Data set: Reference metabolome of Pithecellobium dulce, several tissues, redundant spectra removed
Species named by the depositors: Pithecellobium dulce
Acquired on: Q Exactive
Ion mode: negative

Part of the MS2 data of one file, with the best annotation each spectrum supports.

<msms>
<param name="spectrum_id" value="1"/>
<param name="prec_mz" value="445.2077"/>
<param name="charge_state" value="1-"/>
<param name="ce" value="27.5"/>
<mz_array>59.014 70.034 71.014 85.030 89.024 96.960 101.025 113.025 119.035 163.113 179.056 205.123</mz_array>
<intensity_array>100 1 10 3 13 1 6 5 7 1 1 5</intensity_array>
<assignment>"C2H3O2-" "" "C3H3O2-" "" "C3H5O3-" "" "C4H5O3-" "C5H5O3-" "C4H7O4-" "" "" "C13H17O2-"</assignment>
</msms>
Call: C21H33O10-; most likely C21H34O10 as [M-H]-. No structure assigned. Likely class: Prenol lipids. Confidence 0.72.
Candidates, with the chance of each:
- CC(C=CC1(O)C(C)(C)CC(OC2OC(CO)C(O)C(O)C2O)CC1(C)O)=CC(=O)O as [M-H]- 5%
- CC(=O)C=CC=C1C(C)(C)CC(OC2OC(CO)C(O)C(O)C2O)CC1(C)O as [M+HCOO]- 4%
- CC(=CCC(COC1OC(CO)C(O)C(O)C1O)C(C)C(=O)O)CC1CC(C)C(=O)O1 as [M-H]- 3%
- something else 88%

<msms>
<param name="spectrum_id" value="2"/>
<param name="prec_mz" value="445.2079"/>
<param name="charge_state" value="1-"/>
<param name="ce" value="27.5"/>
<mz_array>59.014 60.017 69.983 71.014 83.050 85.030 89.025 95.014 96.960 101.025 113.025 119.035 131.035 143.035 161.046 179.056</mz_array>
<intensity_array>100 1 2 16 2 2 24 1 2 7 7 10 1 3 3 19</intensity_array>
<assignment>"C2H3O2-" "" "" "C3H3O2-" "" "" "C3H5O3-" "" "" "C4H5O3-" "C5H5O3-" "C4H7O4-" "" "" "" "C6H11O6-"</assignment>
</msms>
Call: C21H33O10-; most likely C21H34O10 as [M-H]-. No structure assigned. Confidence 0.73.
Candidates, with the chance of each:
- CC(C=CC1(O)C(C)(C)CC(OC2OC(CO)C(O)C(O)C2O)CC1(C)O)=CC(=O)O as [M-H]- 5%
- CC(=O)C=CC=C1C(C)(C)CC(OC2OC(CO)C(O)C(O)C2O)CC1(C)O as [M+HCOO]- 4%
- CC(=CCC(COC1OC(CO)C(O)C(O)C1O)C(C)C(=O)O)CC1CC(C)C(=O)O1 as [M-H]- 3%
- something else 88%

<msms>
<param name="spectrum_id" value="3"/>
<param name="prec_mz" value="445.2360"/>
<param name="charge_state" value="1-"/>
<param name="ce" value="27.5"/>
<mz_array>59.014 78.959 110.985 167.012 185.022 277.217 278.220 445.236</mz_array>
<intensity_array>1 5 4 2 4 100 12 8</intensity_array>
<assignment>"" "O3P-" "" "" "" "C18H29O2-" "" "precursor"</assignment>
</msms>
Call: C22H38O7P-; most likely C22H39O7P as [M-H]-. No structure assigned. Confidence 0.98.
Candidates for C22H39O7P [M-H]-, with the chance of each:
- CCC=CCC=CCC=CCCCCCCCC(=O)OCC(O)COP(=O)(O)OC (in silico) 13%
- CCC=CCC=CCC=CCCCCCCCC(=O)OC(CO)COP(=O)(O)OC (in silico) 4%
- something else 83%

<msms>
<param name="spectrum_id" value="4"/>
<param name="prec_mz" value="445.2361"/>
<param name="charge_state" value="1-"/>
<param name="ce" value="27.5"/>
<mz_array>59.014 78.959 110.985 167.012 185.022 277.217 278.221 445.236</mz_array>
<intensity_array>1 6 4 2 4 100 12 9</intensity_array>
<assignment>"" "O3P-" "CH4O4P-" "" "C4H10O6P-" "C18H29O2-" "" "precursor"</assignment>
</msms>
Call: C22H38O7P-; most likely C22H39O7P as [M-H]-. No structure assigned. Likely class: Glycerophospholipids. Confidence 0.98.
Candidates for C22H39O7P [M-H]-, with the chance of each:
- CCC=CCC=CCC=CCCCCCCCC(=O)OCC(O)COP(=O)(O)OC (in silico) 13%
- CCC=CCC=CCC=CCCCCCCCC(=O)OC(CO)COP(=O)(O)OC (in silico) 4%
- something else 83%

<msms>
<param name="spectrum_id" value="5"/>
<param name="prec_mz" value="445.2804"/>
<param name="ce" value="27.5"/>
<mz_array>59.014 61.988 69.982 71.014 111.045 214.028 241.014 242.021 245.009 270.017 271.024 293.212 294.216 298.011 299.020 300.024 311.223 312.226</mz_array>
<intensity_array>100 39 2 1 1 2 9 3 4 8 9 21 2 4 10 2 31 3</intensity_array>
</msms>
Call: No annotation.

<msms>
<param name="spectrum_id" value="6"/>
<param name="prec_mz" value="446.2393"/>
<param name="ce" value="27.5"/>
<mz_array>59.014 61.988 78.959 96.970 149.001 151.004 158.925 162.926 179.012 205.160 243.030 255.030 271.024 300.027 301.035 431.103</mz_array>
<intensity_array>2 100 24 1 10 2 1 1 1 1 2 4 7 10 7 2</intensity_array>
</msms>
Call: Unknown.

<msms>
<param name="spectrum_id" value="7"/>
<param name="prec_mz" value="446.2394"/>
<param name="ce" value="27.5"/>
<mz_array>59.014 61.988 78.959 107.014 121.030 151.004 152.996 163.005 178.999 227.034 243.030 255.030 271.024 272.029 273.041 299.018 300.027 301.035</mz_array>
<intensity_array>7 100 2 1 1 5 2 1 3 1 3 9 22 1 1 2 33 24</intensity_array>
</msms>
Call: Unassigned.

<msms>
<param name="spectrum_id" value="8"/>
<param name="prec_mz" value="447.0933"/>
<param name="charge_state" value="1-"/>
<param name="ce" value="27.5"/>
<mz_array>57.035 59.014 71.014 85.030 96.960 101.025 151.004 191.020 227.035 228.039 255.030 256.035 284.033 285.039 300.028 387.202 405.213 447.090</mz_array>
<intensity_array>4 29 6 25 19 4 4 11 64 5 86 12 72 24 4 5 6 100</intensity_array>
<assignment>"" "" "" "" "" "" "" "" "C13H7O4-" "" "" "" "C15H8O6-•" "" "" "" "" "precursor"</assignment>
</msms>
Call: Tentative: Kaempferol-3-O-glucoside (C21H20O11, [M-H]-), O=c1c(OC2OC(CO)C(O)C(O)C2O)c(-c2ccc(O)cc2)oc2cc(O)cc(O)c12, or a close isomer.

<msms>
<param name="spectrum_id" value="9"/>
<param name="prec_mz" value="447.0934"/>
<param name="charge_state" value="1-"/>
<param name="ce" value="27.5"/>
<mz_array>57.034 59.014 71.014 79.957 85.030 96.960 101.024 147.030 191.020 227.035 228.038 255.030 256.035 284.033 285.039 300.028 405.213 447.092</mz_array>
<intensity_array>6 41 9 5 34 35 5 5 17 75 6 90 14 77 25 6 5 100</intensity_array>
<assignment>"" "" "" "" "" "" "" "" "" "C13H7O4-" "" "" "" "C15H8O6-•" "" "" "" "precursor"</assignment>
</msms>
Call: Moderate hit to Kaempferol-3-O-glucoside, O1C(CO)C(O)C(O)C(O)C1Oc1c(-c2ccc(O)cc2)oc2cc(O)cc(O)c2c1=O; C21H20O11 as [M-H]-. The formula is firmer than the structure.

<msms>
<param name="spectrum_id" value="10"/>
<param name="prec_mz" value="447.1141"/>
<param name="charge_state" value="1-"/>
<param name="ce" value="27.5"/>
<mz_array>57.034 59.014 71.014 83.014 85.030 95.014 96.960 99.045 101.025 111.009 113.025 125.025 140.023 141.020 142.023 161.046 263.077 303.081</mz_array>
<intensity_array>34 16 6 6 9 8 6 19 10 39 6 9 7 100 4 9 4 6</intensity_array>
<assignment>"C3H5O-" "C2H3O2-" "C3H3O2-" "C4H3O2-" "C4H5O2-" "C5H3O2-" "" "C5H7O2-" "C4H5O3-" "C5H3O3-" "C5H5O3-" "C6H5O3-" "" "C6H5O4-" "" "C6H9O5-" "C10H15O8-" ""</assignment>
</msms>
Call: C18H23O13-; most likely C18H24O13 as [M-H]-. No structure assigned. Confidence 0.99.

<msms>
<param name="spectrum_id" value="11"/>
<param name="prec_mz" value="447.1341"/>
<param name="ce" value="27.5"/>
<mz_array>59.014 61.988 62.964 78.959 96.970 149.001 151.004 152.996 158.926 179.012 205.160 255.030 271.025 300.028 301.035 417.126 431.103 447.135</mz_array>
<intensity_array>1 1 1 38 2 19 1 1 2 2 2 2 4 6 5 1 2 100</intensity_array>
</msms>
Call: Not annotated.

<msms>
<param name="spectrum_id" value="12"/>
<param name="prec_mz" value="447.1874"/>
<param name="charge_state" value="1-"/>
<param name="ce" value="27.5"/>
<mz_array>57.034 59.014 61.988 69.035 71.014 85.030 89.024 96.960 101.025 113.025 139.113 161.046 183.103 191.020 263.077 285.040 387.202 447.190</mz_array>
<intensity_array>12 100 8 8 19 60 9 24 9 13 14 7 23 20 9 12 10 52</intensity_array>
<assignment>"C3H5O-" "C2H3O2-" "" "C4H5O-" "C3H3O2-" "C4H5O2-" "C3H5O3-" "" "C4H5O3-" "C5H5O3-" "C9H15O-" "C6H9O5-" "C10H15O3-" "C6H7O7-" "C10H15O8-" "" "" "precursor"</assignment>
</msms>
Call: Composition C20H31O11-; not identified further. Confidence 0.94.

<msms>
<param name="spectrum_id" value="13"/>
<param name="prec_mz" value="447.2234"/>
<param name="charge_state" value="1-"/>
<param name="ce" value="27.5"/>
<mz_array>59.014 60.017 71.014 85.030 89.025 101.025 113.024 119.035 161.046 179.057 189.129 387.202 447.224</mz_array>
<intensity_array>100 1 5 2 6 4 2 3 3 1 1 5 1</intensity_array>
<assignment>"C2H3O2-" "" "C3H3O2-" "" "C3H5O3-" "C4H5O3-" "" "" "" "" "" "C19H31O8- loss of C2H4O2" "precursor"</assignment>
</msms>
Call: Composition C21H35O10-; not identified further. Likely class: Prenol lipids. Confidence 1.00.

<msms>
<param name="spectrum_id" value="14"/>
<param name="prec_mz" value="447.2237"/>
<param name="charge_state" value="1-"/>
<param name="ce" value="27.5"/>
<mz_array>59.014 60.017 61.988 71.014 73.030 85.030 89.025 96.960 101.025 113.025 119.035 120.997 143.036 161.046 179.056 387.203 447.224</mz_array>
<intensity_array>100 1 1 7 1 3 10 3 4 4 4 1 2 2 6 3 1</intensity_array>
<assignment>"C2H3O2-" "" "" "C3H3O2-" "" "" "C3H5O3-" "" "C4H5O3-" "" "" "" "" "" "C6H11O6-" "" "precursor"</assignment>
</msms>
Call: Composition C21H35O10-; not identified further. Likely class: Prenol lipids. Confidence 1.00.

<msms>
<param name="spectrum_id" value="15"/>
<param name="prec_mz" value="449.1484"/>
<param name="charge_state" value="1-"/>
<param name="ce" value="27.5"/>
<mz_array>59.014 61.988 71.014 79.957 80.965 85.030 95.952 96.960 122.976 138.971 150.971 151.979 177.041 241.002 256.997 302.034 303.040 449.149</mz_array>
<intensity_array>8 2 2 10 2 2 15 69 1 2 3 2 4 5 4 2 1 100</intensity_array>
<assignment>"C2H3O2-" "" "" "" "" "" "" "HO4S-" "" "" "C3H3O5S-" "" "C6H9O6-" "C6H9O8S-" "C6H9O9S-" "" "" "precursor"</assignment>
</msms>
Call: C19H29O10S-; most likely C19H30O10S as [M-H]-. No structure assigned. Confidence 0.97.
Candidates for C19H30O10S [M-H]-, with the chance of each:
- CC1=CC(=O)CC(C)(C)C1C=CC(C)OC1OC(CO)C(O)C(OS(=O)(=O)O)C1O (in silico) 6%
- CC1=CC(=O)CC(C)(C)C1C=CC(C)OC1OC(CO)C(OS(=O)(=O)O)C(O)C1O (in silico) 5%
- CC1=CC(=O)CC(C)(C)C1C=CC(C)OC1OC(COS(=O)(=O)O)C(O)C(O)C1O (in silico) 3%
- something else 86%

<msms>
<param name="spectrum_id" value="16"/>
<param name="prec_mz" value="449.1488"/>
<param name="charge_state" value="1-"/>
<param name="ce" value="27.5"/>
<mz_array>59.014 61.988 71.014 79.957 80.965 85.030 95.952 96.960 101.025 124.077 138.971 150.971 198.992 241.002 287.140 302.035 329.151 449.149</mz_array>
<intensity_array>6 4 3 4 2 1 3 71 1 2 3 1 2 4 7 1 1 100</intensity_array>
<assignment>"C2H3O2-" "" "" "" "" "" "" "HO4S-" "" "" "C2H3O5S-" "" "" "C6H9O8S-" "" "" "" "precursor"</assignment>
</msms>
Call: C19H29O10S-; most likely C19H30O10S as [M-H]-. No structure assigned. Confidence 0.97.
Candidates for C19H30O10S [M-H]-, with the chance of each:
- CC1=CC(=O)CC(C)(C)C1C=CC(C)OC1OC(CO)C(O)C(OS(=O)(=O)O)C1O (in silico) 6%
- CC1=CC(=O)CC(C)(C)C1C=CC(C)OC1OC(CO)C(OS(=O)(=O)O)C(O)C1O (in silico) 5%
- CC1=CC(=O)CC(C)(C)C1C=CC(C)OC1OC(COS(=O)(=O)O)C(O)C(O)C1O (in silico) 3%
- something else 86%

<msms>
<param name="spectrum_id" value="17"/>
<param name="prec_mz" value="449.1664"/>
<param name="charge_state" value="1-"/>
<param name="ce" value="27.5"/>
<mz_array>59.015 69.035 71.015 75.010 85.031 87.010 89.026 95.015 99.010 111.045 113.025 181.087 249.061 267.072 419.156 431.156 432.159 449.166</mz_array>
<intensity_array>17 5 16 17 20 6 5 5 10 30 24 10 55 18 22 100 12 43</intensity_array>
<assignment>"C2H3O2-" "C4H5O-" "C3H3O2-" "C2H3O3-" "" "" "" "" "" "C6H7O2-" "C5H5O3-" "C10H13O3-" "C9H13O8-" "C9H15O9-" "C18H27O11- loss of CH2O" "C19H27O11- loss of H2O" "" "precursor"</assignment>
</msms>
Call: C19H29O12-; most likely C19H30O12 as [M-H]-. No structure assigned. Confidence 0.99.

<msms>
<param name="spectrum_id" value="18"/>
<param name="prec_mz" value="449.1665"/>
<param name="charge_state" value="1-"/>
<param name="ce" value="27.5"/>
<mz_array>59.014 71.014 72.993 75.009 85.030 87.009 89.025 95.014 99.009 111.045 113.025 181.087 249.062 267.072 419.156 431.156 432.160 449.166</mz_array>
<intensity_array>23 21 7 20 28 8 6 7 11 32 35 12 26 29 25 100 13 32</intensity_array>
<assignment>"C2H3O2-" "C3H3O2-" "C2HO3-" "C2H3O3-" "C4H5O2-" "C3H3O3-" "C3H5O3-" "C5H3O2-" "C4H3O3-" "C6H7O2-" "C5H5O3-" "C10H13O3-" "C9H13O8-" "C9H15O9-" "C18H27O11- loss of CH2O" "C19H27O11- loss of H2O" "" "precursor"</assignment>
</msms>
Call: C19H29O12-; most likely C19H30O12 as [M-H]-. No structure assigned. Confidence 1.00.

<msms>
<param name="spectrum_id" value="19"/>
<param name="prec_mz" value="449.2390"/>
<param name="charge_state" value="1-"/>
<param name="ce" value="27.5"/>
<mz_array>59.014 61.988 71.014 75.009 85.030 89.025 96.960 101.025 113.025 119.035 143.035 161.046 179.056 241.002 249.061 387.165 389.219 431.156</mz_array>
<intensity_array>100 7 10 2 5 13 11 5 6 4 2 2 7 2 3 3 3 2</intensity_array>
<assignment>"C2H3O2-" "" "C3H3O2-" "" "C4H5O2-" "C3H5O3-" "" "C4H5O3-" "C5H5O3-" "C4H7O4-" "" "" "C6H11O6-" "" "" "" "" ""</assignment>
</msms>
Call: Composition C21H37O10-; not identified further. Confidence 1.00.
Candidates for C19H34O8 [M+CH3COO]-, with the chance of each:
- 7-Megastigmene-3,6,9-triol 9-glucoside, CC(C=CC1(O)C(C)CC(O)CC1(C)C)OC1OC(CO)C(O)C(O)C1O 9%
- Rehmaionoside B, CC(O)C=CC1(O)C(C)(C)CCCC1(C)OC1OC(CO)C(O)C(O)C1O 4%
- something else 87%

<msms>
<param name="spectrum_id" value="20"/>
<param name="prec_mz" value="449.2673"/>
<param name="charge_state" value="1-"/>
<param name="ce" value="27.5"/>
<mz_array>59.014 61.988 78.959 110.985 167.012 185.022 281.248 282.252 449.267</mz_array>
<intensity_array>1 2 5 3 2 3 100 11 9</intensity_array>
<assignment>"" "" "O3P-" "" "" "" "C18H33O2-" "" "precursor"</assignment>
</msms>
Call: C22H42O7P-; most likely C22H43O7P as [M-H]-. No structure assigned. Confidence 0.99.
Candidates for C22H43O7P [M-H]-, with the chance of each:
- CCCCCCCCC=CCCCCCCCC(=O)OCC(O)COP(=O)(O)OC 47%
- CCCCCCCCC=CCCCCCCCC(=O)OC(CO)COP(=O)(O)OC 17%
- (2-methoxy-3-phosphonooxypropyl) (Z)-octadec-9-enoate, CCCCCCCCC=CCCCCCCCC(=O)OCC(COP(=O)(O)O)OC 4%
- something else 32%

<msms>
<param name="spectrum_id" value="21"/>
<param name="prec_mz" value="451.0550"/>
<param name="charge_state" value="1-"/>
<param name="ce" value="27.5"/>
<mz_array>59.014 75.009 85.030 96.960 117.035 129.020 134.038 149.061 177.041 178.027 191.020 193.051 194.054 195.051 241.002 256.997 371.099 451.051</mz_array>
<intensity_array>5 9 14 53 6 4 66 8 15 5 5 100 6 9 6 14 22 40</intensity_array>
<assignment>"C2H3O2-" "C2H3O3-" "C4H5O2-" "HO4S-" "C8H5O-" "C5H5O4-" "C8H6O2-•" "C9H9O2-" "C6H9O6-" "" "C6H7O7-" "C10H9O4-" "" "C6H11O7-" "C6H9O8S-" "C6H9O9S-" "C16H19O10- loss of SO3" "precursor"</assignment>
</msms>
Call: C16H19O13S-; most likely C16H20O13S as [M-H]-. No structure assigned. Confidence 1.00.

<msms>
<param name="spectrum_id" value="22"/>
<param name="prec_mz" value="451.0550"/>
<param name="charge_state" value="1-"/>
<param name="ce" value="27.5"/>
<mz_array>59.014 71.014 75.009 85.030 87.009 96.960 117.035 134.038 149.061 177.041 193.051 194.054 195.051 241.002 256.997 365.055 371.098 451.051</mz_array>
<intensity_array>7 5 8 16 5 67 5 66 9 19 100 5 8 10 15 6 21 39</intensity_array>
<assignment>"C2H3O2-" "C3H3O2-" "C2H3O3-" "C4H5O2-" "C3H3O3-" "HO4S-" "C8H5O-" "C8H6O2-•" "C9H9O2-" "C6H9O6-" "C10H9O4-" "" "C6H11O7-" "C6H9O8S-" "C6H9O9S-" "C13H17O10S- loss of C3H2O3" "C16H19O10- loss of SO3" "precursor"</assignment>
</msms>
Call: C16H19O13S-; most likely C16H20O13S as [M-H]-. No structure assigned. Confidence 1.00.

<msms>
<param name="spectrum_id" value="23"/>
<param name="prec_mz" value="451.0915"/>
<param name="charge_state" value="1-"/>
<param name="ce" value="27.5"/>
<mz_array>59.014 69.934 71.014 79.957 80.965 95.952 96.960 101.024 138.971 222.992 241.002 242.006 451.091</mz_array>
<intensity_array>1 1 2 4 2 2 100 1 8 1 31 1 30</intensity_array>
<assignment>"" "" "" "" "" "" "HO4S-" "" "C2H3O5S-" "" "C6H9O8S-" "" "precursor"</assignment>
</msms>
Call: C17H23O12S-; most likely C17H24O12S as [M-H]-. No structure assigned. Confidence 0.96.

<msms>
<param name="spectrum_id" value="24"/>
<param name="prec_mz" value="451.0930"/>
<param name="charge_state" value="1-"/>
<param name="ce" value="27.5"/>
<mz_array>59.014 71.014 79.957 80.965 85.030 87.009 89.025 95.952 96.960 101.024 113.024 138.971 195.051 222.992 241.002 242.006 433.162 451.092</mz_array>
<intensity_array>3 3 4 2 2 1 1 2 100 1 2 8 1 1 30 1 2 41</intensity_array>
<assignment>"" "" "" "" "" "" "" "" "HO4S-" "" "" "C2H3O5S-" "" "" "C6H9O8S-" "" "" "precursor"</assignment>
</msms>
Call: C17H23O12S-; most likely C17H24O12S as [M-H]-. No structure assigned. Confidence 0.96.

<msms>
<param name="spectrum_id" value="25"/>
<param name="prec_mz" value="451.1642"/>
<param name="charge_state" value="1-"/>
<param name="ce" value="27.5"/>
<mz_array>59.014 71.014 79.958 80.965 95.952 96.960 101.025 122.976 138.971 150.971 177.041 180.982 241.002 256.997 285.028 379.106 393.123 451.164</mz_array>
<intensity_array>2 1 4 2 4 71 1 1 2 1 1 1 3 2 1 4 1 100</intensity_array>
<assignment>"" "" "" "" "" "HO4S-" "" "" "" "" "" "" "C6H9O8S-" "" "" "C15H23O9S- loss of C4H8O" "" "precursor"</assignment>
</msms>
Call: C19H31O10S-; most likely C19H32O10S as [M-H]-. No structure assigned. Confidence 0.98.

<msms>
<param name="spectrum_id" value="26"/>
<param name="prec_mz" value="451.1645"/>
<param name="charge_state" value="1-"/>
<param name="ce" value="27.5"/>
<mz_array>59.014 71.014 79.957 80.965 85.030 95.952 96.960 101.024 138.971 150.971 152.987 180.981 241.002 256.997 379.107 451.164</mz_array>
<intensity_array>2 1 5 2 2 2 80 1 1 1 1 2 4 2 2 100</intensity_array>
<assignment>"" "" "" "" "" "" "HO4S-" "" "" "" "" "" "C6H9O8S-" "" "" "precursor"</assignment>
</msms>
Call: C19H31O10S-; most likely C19H32O10S as [M-H]-. No structure assigned. Confidence 0.98.

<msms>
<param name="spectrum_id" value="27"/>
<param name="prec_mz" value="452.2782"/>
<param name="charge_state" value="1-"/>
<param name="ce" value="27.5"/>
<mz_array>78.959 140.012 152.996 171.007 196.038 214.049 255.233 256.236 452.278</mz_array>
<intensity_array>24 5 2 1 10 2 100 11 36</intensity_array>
<assignment>"O3P-" "C2H7NO4P-" "" "" "C5H11NO5P-" "" "C16H31O2-" "" "precursor"</assignment>
</msms>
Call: Fragments are those of a lysophosphatidylethanolamine. Mass fits LPE 16:0, C21H44NO7P, as [M-H]-.

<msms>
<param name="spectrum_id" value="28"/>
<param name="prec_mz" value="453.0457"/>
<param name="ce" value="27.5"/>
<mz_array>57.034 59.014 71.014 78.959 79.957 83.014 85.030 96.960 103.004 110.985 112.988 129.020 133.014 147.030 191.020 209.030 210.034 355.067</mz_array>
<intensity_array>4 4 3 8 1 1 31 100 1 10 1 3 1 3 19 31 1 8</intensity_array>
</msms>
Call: No confident match or formula.

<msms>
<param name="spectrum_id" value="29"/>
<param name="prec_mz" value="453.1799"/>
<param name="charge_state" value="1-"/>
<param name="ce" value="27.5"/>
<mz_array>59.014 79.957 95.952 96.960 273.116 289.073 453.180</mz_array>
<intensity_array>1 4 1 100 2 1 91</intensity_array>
<assignment>"" "" "" "HO4S-" "" "" "precursor"</assignment>
</msms>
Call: C19H33O10S-; most likely C19H34O10S as [M-H]-. No structure assigned. Confidence 0.99.
